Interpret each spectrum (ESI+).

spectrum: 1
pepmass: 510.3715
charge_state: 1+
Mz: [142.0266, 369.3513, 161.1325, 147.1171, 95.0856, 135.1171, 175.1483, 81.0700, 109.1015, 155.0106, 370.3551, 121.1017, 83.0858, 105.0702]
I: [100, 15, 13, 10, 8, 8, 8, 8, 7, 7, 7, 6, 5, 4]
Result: Level 3: C29H52NO4P | [M+H]+ | CC(C)CCCC(C)C1CCC2C3CC=C4CC(OP(=O)(O)OCCN)CCC4(C)C3CCC12C or isomer. RT = 6.3 min.
Fragment ions: 81.0700 = C6H9+ | 83.0858 = C6H11+ | 95.0856 = C7H11+ | 105.0702 = C8H9+ | 109.1015 = C8H13+ | 121.1017 = C9H13+ | 135.1171 = C10H15+ | 142.0266 = C2H9NO4P+ | 147.1171 = C11H15+ | 161.1325 = C12H17+ | 175.1483 = C13H19+ | 369.3513 = C27H45+ (loss of C2H8NO4P)

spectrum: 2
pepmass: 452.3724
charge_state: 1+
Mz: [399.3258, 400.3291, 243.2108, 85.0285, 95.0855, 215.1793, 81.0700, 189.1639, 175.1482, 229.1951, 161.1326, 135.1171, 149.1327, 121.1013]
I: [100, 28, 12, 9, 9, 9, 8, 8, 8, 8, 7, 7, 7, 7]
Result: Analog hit: ChenoDeoxyCholic acid | CC(CCC(=O)O)C1CCC2C3C(O)CC4CC(O)CCC4(C)C3CCC12C | [M+NH4]+ | delta +42.0470 | +C3H6. Formula C27H46O4, [M+NH4]+. The scaffold is a hypothesis. RT = 5.8 min.
Fragment ions: 81.0700 = C6H9+ | 95.0855 = C7H11+ | 121.1013 = C9H13+ | 135.1171 = C10H15+ | 149.1327 = C11H17+ | 161.1326 = C12H17+ | 175.1482 = C13H19+ | 189.1639 = C14H21+ | 215.1793 = C16H23+ | 229.1951 = C17H25+ | 243.2108 = C18H27+ | 399.3258 = C27H43O2+ (loss of 2 H2O + NH3)

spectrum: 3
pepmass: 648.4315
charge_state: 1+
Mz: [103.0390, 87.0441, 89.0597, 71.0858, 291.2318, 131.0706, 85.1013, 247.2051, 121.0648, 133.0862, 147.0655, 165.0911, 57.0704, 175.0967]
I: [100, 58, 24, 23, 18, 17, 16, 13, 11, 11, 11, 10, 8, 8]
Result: Level 3: related to the [M+NH4]+ ion of Nonoxynol-9, CCCCCCCCCc1ccc(OCCOCCOCCOCCOCCOCCOCCOCCOCCO)cc1, with +O -H2 (+13.9793 Da). Ion C33H62NO11+, neutral C33H58O11. Treat the relationship as a lead only. RT = 5.8 min.
Fragment ions: 57.0704 = C4H9+ | 71.0858 = C5H11+ | 85.1013 = C6H13+ | 87.0441 = C4H7O2+ | 89.0597 = C4H9O2+ | 103.0390 = C4H7O3+ | 121.0648 = C8H9O+ | 131.0706 = C6H11O3+ | 133.0862 = C6H13O3+ | 147.0655 = C6H11O4+ | 165.0911 = C10H13O2+ | 175.0967 = C8H15O4+ | 247.2051 = C17H27O+ | 291.2318 = C19H31O2+

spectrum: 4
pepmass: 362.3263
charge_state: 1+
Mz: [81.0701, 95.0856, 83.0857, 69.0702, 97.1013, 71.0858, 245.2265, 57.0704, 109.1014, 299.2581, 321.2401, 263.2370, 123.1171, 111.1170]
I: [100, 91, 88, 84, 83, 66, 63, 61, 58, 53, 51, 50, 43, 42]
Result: C20H44NO4+; most likely C20H40O4 as [M+NH4]+. No structure assigned. Likely class: Fatty Acyls. (p = 0.99). RT = 6.1 min.
Fragment ions: 57.0704 = C4H9+ | 69.0702 = C5H9+ | 71.0858 = C5H11+ | 81.0701 = C6H9+ | 83.0857 = C6H11+ | 95.0856 = C7H11+ | 97.1013 = C7H13+ | 109.1014 = C8H13+ | 111.1170 = C8H15+ | 123.1171 = C9H15+ | 245.2265 = C18H29+ (loss of C2H15NO4) | 263.2370 = C18H31O+ (loss of C2H13NO3) | 299.2581 = C18H35O3+ (loss of C2H9NO)

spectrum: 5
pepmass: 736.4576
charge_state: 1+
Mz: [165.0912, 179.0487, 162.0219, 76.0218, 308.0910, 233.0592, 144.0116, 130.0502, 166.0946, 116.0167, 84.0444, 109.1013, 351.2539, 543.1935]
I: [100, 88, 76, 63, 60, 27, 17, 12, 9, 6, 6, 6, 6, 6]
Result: C39H66N3O8S+; most likely C39H65N3O8S as [M+H]+. No structure assigned. (p = 0.94). RT = 6.6 min.
Fragment ions: 76.0218 = C2H6NS+ | 84.0444 = C4H6NO+ | 109.1013 = C8H13+ | 116.0167 = C4H6NOS+ | 130.0502 = C5H8NO3+ | 144.0116 = C5H6NO2S+ | 162.0219 = C5H8NO3S+ | 165.0912 = C10H13O2+ | 308.0910 = C10H18N3O6S+ | 351.2539 = C21H35O4+

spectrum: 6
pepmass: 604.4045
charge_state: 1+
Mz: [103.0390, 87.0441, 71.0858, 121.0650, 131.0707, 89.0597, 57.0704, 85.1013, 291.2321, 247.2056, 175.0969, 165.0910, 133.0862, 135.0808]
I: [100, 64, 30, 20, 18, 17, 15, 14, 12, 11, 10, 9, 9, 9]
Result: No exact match. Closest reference: Nonoxynol-9, CCCCCCCCCc1ccc(OCCOCCOCCOCCOCCOCCOCCOCCOCCO)cc1 ([M+NH4]+ 634.4525), shifted by -30.0470 (-C2H6). Formula C31H54O10, [M+NH4]+. The formula is firmer than the structure. RT = 5.8 min.
Fragment ions: 57.0704 = C4H9+ | 71.0858 = C5H11+ | 85.1013 = C6H13+ | 87.0441 = C4H7O2+ | 89.0597 = C4H9O2+ | 103.0390 = C4H7O3+ | 121.0650 = C8H9O+ | 131.0707 = C6H11O3+ | 133.0862 = C6H13O3+ | 135.0808 = C9H11O+ | 165.0910 = C10H13O2+ | 175.0969 = C8H15O4+ | 247.2056 = C17H27O+ | 291.2321 = C19H31O2+

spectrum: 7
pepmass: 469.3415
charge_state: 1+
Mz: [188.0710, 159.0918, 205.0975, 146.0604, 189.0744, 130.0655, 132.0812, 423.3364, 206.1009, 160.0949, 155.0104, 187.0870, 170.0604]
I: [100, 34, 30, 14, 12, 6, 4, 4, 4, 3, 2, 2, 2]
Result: C29H45N2O3+; most likely C29H44N2O3 as [M+H]+. No structure assigned. (p = 0.99). RT = 6.7 min.
Fragment ions: 130.0655 = C9H8N+ | 132.0812 = C9H10N+ | 146.0604 = C9H8NO+ | 159.0918 = C10H11N2+ | 188.0710 = C11H10NO2+ | 205.0975 = C11H13N2O2+ | 423.3364 = C28H43N2O+ (loss of CH2O2)

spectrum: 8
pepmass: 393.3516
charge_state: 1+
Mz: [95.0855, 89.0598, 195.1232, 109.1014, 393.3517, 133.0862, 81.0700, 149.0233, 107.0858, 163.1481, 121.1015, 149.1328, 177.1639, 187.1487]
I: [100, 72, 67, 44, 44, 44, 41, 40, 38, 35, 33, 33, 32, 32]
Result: Ion formula C29H45+; adduct and structure open. Another ion of the same compound would help confirm this. (p = 0.98). RT = 6.5 min.
Fragment ions: 81.0700 = C6H9+ | 95.0855 = C7H11+ | 107.0858 = C8H11+ | 109.1014 = C8H13+ | 121.1015 = C9H13+ | 149.1328 = C11H17+ | 163.1481 = C12H19+ | 177.1639 = C13H21+ | 187.1487 = C14H19+ | 393.3517 = C29H45+ (precursor)

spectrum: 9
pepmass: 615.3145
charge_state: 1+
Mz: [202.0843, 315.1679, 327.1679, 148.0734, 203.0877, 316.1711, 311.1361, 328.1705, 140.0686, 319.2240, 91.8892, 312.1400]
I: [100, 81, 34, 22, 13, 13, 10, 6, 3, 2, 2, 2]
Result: C33H44N4NaO6+; most likely C33H44N4O6 as [M+Na]+. No structure assigned. (p = 0.97). RT = 5.8 min.
Fragment ions: 148.0734 = C7H11NNaO+ | 202.0843 = C10H13NNaO2+ | 315.1679 = C16H24N2NaO3+ | 327.1679 = C17H24N2NaO3+
Structure candidates for C33H44N4O6 [M+Na]+, most likely first: 14% C=CC1=C(C)C(Cc2[nH]c(CC3=C(CCC(=O)O)C(C)C(=CC4NC(=O)C(C)C4CC)N3)c(CCC(=O)O)c2C)NC1=O | 86% none of these

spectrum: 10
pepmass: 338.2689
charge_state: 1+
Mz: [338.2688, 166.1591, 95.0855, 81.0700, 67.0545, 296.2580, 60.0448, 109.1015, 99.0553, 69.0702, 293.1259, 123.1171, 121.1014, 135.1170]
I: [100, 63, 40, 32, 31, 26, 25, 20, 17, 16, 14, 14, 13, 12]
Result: Ion formula C20H36NO3+; adduct and structure open. (p = 1.00). RT = 5.9 min.
Fragment ions: 60.0448 = C2H6NO+ | 67.0545 = C5H7+ | 69.0702 = C5H9+ | 81.0700 = C6H9+ | 95.0855 = C7H11+ | 109.1015 = C8H13+ | 121.1014 = C9H13+ | 123.1171 = C9H15+ | 135.1170 = C10H15+ | 166.1591 = C11H20N+ (loss of C9H16O3) | 296.2580 = C18H34NO2+ (loss of C2H2O) | 338.2688 = C20H36NO3+ (precursor)

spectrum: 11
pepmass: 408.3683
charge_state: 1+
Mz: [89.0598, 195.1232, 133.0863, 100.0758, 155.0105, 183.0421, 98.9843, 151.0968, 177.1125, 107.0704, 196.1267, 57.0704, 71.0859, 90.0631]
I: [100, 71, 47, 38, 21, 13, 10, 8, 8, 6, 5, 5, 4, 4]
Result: Ion formula C22H50NO5+; adduct and structure open. (p = 0.95). RT = 6.6 min.
Fragment ions: 57.0704 = C4H9+ | 71.0859 = C5H11+ | 107.0704 = C4H11O3+ | 151.0968 = C6H15O4+ | 195.1232 = C8H19O5+

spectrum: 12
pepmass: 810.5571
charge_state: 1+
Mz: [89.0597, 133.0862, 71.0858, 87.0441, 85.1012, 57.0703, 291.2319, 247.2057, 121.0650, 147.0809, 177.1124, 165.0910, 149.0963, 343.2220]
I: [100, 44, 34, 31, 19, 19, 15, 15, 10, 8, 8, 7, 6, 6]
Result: C41H80NO14+; most likely C41H76O14 as [M+NH4]+. No structure assigned. (p = 0.93). RT = 5.7 min.
Fragment ions: 57.0703 = C4H9+ | 71.0858 = C5H11+ | 85.1012 = C6H13+ | 87.0441 = C4H7O2+ | 89.0597 = C4H9O2+ | 121.0650 = C8H9O+ | 133.0862 = C6H13O3+ | 147.0809 = C10H11O+ | 149.0963 = C10H13O+ | 165.0910 = C10H13O2+ | 177.1124 = C8H17O4+ | 247.2057 = C17H27O+ | 291.2319 = C19H31O2+
Structure candidates for C41H76O14 [M+NH4]+, most likely first: 46% CCCCCCCCCc1ccc(OCCOCCOCCOCCOCCOCCOCCOCCOCCOCCOCCOCCOCCO)cc1 | 7% CCCCCCC(C)(C)c1ccc(OCCOCCOCCOCCOCCOCCOCCOCCOCCOCCOCCOCCOCCO)cc1 | 5% CCC(C)CCC(CC)c1ccc(OCCOCCOCCOCCOCCOCCOCCOCCOCCOCCOCCOCCOCCO)cc1 | 4% CCCCCC(C)(CC)c1ccc(OCCOCCOCCOCCOCCOCCOCCOCCOCCOCCOCCOCCOCCO)cc1 | 38% none of these

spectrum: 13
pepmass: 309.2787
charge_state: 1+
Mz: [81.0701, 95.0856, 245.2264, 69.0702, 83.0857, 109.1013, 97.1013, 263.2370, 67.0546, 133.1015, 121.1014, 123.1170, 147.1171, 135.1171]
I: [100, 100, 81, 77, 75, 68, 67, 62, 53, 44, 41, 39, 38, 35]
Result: C20H37O2+; most likely C20H36O2 as [M+H]+. No structure assigned. (p = 0.70). RT = 6.7 min.
Fragment ions: 67.0546 = C5H7+ | 69.0702 = C5H9+ | 81.0701 = C6H9+ | 83.0857 = C6H11+ | 95.0856 = C7H11+ | 97.1013 = C7H13+ | 109.1013 = C8H13+ | 121.1014 = C9H13+ (loss of C11H24O2) | 123.1170 = C9H15+ (loss of C11H22O2) | 133.1015 = C10H13+ (loss of C10H24O2) | 135.1171 = C10H15+ (loss of C10H22O2) | 147.1171 = C11H15+ (loss of C9H22O2) | 245.2264 = C18H29+ (loss of C2H8O2) | 263.2370 = C18H31O+ (loss of C2H6O)

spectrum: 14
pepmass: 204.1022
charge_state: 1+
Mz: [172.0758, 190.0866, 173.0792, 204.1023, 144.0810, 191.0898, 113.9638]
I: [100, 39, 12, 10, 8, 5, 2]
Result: Ion formula C12H14NO2+; adduct and structure open. (p = 0.97). RT = 6.2 min.
Fragment ions: 144.0810 = C10H10N+ (loss of C2H4O2) | 172.0758 = C11H10NO+ (loss of CH4O) | 190.0866 = C11H12NO2+ (loss of CH2) | 204.1023 = C12H14NO2+ (precursor)

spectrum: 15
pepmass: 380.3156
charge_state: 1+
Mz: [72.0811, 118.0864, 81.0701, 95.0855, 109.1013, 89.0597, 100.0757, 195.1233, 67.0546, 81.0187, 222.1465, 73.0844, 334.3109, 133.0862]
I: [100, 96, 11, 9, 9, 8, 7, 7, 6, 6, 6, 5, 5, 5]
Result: C23H42NO3+; most likely C23H41NO3 as [M+H]+. No structure assigned. (p = 0.94). RT = 6.5 min.
Fragment ions: 67.0546 = C5H7+ | 72.0811 = C4H10N+ | 81.0701 = C6H9+ | 95.0855 = C7H11+ | 100.0757 = C5H10NO+ | 109.1013 = C8H13+ | 118.0864 = C5H12NO2+ | 334.3109 = C22H40NO+ (loss of CH2O2)

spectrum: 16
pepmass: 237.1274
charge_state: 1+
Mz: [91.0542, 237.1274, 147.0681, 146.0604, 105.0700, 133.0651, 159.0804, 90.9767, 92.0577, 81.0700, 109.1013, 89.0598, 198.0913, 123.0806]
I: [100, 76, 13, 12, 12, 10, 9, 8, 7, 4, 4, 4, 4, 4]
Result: Ion formula C17H17O+; adduct and structure open. (p = 0.94). RT = 6.4 min.
Fragment ions: 81.0700 = C6H9+ (loss of C11H8O) | 91.0542 = C7H7+ (loss of C10H10O) | 105.0700 = C8H9+ (loss of C9H8O) | 133.0651 = C9H9O+ (loss of C8H8) | 159.0804 = C11H11O+ (loss of C6H6) | 237.1274 = C17H17O+ (precursor)
Structure candidates for C17H16O [M+H]+, most likely first: 15% 1-(4-ethenylphenyl)-3-phenylpropan-1-one, C=Cc1ccc(C(=O)CCc2ccccc2)cc1 | 85% none of these

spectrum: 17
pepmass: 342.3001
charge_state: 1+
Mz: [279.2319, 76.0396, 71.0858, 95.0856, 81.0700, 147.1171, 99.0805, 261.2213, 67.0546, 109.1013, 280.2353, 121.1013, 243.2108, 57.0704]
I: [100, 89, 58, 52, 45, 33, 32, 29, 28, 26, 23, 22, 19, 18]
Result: C20H40NO3+; most likely C20H39NO3 as [M+H]+. No structure assigned. (p = 0.95). RT = 6.8 min.
Fragment ions: 57.0704 = C4H9+ | 67.0546 = C5H7+ | 71.0858 = C5H11+ | 76.0396 = C2H6NO2+ | 81.0700 = C6H9+ | 95.0856 = C7H11+ | 99.0805 = C6H11O+ | 109.1013 = C8H13+ | 121.1013 = C9H13+ | 147.1171 = C11H15+ (loss of C9H25NO3) | 243.2108 = C18H27+ (loss of C2H13NO3) | 261.2213 = C18H29O+ (loss of C2H11NO2) | 279.2319 = C18H31O2+ (loss of C2H9NO)
Structure candidates for C20H39NO3 [M+H]+, most likely first: 22% N-octadecanoyl-glycine, CCCCCCCCCCCCCCCCCC(=O)NCC(=O)O | 78% none of these

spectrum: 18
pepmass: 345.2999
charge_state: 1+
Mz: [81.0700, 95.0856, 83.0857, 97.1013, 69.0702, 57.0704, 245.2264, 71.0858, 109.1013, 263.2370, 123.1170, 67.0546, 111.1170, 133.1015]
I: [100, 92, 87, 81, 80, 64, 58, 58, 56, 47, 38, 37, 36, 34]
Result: C20H41O4+; most likely C20H40O4 as [M+H]+. No structure assigned. Likely class: Fatty Acyls. (p = 0.96). RT = 6.1 min.
Fragment ions: 57.0704 = C4H9+ | 67.0546 = C5H7+ | 69.0702 = C5H9+ | 71.0858 = C5H11+ | 81.0700 = C6H9+ | 83.0857 = C6H11+ | 95.0856 = C7H11+ | 97.1013 = C7H13+ | 109.1013 = C8H13+ | 111.1170 = C8H15+ | 123.1170 = C9H15+ | 133.1015 = C10H13+ | 245.2264 = C18H29+ (loss of C2H12O4) | 263.2370 = C18H31O+ (loss of C2H10O3)

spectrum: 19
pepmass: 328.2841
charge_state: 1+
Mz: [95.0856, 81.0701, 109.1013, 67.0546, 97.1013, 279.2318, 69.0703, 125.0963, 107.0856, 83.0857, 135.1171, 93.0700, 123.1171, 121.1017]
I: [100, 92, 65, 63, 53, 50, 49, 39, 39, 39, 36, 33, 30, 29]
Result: Ion formula C19H38NO3+; adduct and structure open. (p = 1.00). RT = 6.7 min.
Fragment ions: 67.0546 = C5H7+ | 69.0703 = C5H9+ | 81.0701 = C6H9+ | 83.0857 = C6H11+ | 93.0700 = C7H9+ | 95.0856 = C7H11+ | 97.1013 = C7H13+ | 107.0856 = C8H11+ | 109.1013 = C8H13+ | 121.1017 = C9H13+ | 123.1171 = C9H15+ | 125.0963 = C8H13O+ | 135.1171 = C10H15+ (loss of C9H23NO3) | 279.2318 = C18H31O2+ (loss of CH7NO)

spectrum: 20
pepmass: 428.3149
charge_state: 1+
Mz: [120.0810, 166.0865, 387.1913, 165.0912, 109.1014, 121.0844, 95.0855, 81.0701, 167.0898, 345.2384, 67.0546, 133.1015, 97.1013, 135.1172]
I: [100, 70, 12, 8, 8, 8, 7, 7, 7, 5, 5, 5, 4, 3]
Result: C27H42NO3+; most likely C27H41NO3 as [M+H]+. No structure assigned. (p = 0.92). RT = 6.7 min.
Fragment ions: 67.0546 = C5H7+ | 81.0701 = C6H9+ | 95.0855 = C7H11+ | 109.1014 = C8H13+ | 120.0810 = C8H10N+ | 133.1015 = C10H13+ | 165.0912 = C10H13O2+ | 166.0865 = C9H12NO2+

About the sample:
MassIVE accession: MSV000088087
